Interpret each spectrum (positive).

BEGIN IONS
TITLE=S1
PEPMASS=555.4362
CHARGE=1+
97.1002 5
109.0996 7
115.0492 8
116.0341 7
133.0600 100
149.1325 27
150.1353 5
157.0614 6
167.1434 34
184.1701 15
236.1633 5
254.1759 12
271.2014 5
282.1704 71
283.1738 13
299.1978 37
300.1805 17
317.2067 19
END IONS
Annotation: Likely formula C31H58N2O6 ([M+H]+, ion C31H59N2O6+). Estimated probability 0.97. Elutes at 14.9 min.
Annotated peaks: 97.1002 = C7H13+ | 109.0996 = C8H13+ | 115.0492 = C4H7N2O2+ | 116.0341 = C4H6NO3+ | 133.0600 = C4H9N2O3+ | 149.1325 = C11H17+ | 157.0614 = C6H9N2O3+ | 167.1434 = C11H19O+ | 184.1701 = C11H22NO+ | 236.1633 = C14H22NO2+ | 300.1805 = C15H26NO5+ | 317.2067 = C15H29N2O5+
Ranked candidates for C31H58N2O6 [M+H]+: CCCCCCCCCCCCCCCC(=O)OC(CCCCCCCC)CC(=O)NC(CC(N)=O)C(=O)O (in silico) 15% | other 85%

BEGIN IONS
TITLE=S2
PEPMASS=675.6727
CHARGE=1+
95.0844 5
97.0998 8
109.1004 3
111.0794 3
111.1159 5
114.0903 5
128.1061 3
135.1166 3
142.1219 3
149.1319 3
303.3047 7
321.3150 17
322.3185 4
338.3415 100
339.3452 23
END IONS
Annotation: Composition C44H87N2O2+; not identified further. Class: Fatty Acyls. Estimated probability 0.99. Elutes at 14.6 min.
Annotated peaks: 95.0844 = C7H11+ | 97.0998 = C7H13+ | 111.1159 = C8H15+ | 114.0903 = C6H12NO+ | 303.3047 = C22H39+ | 321.3150 = C22H41O+ | 338.3415 = C22H44NO+

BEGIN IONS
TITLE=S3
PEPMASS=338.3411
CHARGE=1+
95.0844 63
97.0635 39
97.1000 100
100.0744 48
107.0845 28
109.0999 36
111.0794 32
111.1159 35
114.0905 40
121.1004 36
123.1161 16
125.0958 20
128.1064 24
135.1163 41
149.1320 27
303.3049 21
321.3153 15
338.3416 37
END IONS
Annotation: C22H43NO, [M+H]+: FA 22:1 amide or an isomer (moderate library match). The chain is known only by its carbons and double bonds. Elutes at 14.6 min.
Annotated peaks: 95.0844 = C7H11+ | 97.1000 = C7H13+ | 100.0744 = C5H10NO+ | 107.0845 = C8H11+ | 109.0999 = C8H13+ | 111.1159 = C8H15+ | 114.0905 = C6H12NO+ | 121.1004 = C9H13+ | 123.1161 = C9H15+ | 125.0958 = C8H13O+ | 128.1064 = C7H14NO+ | 135.1163 = C10H15+ | 149.1320 = C11H17+ loss of C11H27NO | 303.3049 = C22H39+ loss of H2O + NH3 | 321.3153 = C22H41O+ loss of NH3 | 338.3416 = C22H44NO+ precursor

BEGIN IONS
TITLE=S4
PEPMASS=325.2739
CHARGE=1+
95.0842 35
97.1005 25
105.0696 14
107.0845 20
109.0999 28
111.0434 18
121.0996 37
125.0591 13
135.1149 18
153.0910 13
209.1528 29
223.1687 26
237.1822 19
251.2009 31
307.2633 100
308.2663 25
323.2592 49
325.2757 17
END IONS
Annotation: Best ion formula, uncertain: C20H37O3+. Estimated probability 0.68. Elutes at 12.1 min.
Annotated peaks: 95.0842 = C7H11+ | 97.1005 = C7H13+ | 105.0696 = C8H9+ | 107.0845 = C8H11+ | 109.0999 = C8H13+ | 111.0434 = C6H7O2+ | 121.0996 = C9H13+ | 125.0591 = C7H9O2+ | 135.1149 = C10H15+ loss of C10H22O3 | 153.0910 = C9H13O2+ loss of C11H24O | 209.1528 = C13H21O2+ loss of C7H16O | 223.1687 = C14H23O2+ loss of C6H14O | 237.1822 = C15H25O2+ loss of C5H12O | 251.2009 = C16H27O2+ loss of C4H10O | 307.2633 = C20H35O2+ loss of H2O

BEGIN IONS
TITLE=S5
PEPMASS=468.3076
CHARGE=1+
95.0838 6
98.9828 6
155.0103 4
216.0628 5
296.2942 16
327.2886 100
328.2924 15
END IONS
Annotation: Lipid: LPE 17:0 (C22H46NO7P, [M+H]+). Branching and the place of the chain on the backbone are not determined. Elutes at 11.1 min.
Annotated peaks: 95.0838 = C7H11+ | 98.9828 = H4O4P+ | 296.2942 = C19H38NO+ loss of C3H9O6P | 327.2886 = C20H39O3+ loss of C2H8NO4P

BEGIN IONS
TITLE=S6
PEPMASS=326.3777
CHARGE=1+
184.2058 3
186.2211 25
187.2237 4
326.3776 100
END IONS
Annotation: Didecyl-dimethylammonium, CCCCCCCCCC[N+](C)(C)CCCCCCCCCC or a close isomer (C22H48N, [M]+). Estimated probability 0.96. Elutes at 11.0 min.
Annotated peaks: 184.2058 = C12H26N+ loss of C10H22 | 186.2211 = C12H28N+ loss of C10H20 | 326.3776 = C22H48N+ precursor
Ranked candidates for C22H48N [M]+: Didecyl-dimethylammonium, CCCCCCCCCC[N+](C)(C)CCCCCCCCCC 96% | other 4%

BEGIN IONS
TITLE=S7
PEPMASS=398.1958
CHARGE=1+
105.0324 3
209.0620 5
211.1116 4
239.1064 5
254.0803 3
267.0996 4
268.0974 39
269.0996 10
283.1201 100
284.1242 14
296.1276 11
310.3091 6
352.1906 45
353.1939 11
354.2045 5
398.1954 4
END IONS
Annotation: Likely formula C23H27NO5 ([M+H]+, ion C23H28NO5+). Estimated probability 0.92. Elutes at 10.9 min.
Annotated peaks: 211.1116 = C15H15O+ loss of C8H13NO4 | 239.1064 = C16H15O2+ loss of C7H13NO3 | 268.0974 = C16H14NO3+ loss of C7H14O2 | 296.1276 = C18H18NO3+ loss of C5H10O2 | 352.1906 = C22H26NO3+ loss of CH2O2 | 354.2045 = C22H28NO3+ loss of CO2 | 398.1954 = C23H28NO5+ precursor

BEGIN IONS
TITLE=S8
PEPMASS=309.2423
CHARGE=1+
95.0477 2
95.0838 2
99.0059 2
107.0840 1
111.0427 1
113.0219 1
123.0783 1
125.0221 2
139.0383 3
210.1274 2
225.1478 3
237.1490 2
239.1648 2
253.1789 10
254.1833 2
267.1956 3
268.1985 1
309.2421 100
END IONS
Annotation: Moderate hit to Photopyrone E, c1(=O)oc(CC(C)C)cc(O)c1CCCCCCCCCC; C19H32O3 as [M+H]+. The formula is firmer than the structure. Branching and double-bond position are not determined by this spectrum. Elutes at 11.4 min.
Annotated peaks: 95.0477 = C6H7O+ | 95.0838 = C7H11+ | 99.0059 = C4H3O3+ | 111.0427 = C6H7O2+ loss of C13H26O | 113.0219 = C5H5O3+ loss of C14H28 | 125.0221 = C6H5O3+ loss of C13H28 | 139.0383 = C7H7O3+ loss of C12H26 | 225.1478 = C13H21O3+ loss of C6H12 | 237.1490 = C14H21O3+ loss of C5H12 | 239.1648 = C14H23O3+ loss of C5H10 | 253.1789 = C15H25O3+ loss of C4H8 | 267.1956 = C16H27O3+ loss of C3H6 | 309.2421 = C19H33O3+ precursor

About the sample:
Species: Photorhabdus or Xenorhabdus
Instrument: impact
Preparation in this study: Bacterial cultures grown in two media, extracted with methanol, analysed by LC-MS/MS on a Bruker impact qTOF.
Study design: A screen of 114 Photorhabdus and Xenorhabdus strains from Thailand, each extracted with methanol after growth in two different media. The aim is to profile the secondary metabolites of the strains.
Material: bacterial culture extract
Method: Bruker impact qTOF LC-MS/MS
Extract: methanol
Data set: PhotoXeno Thai screen
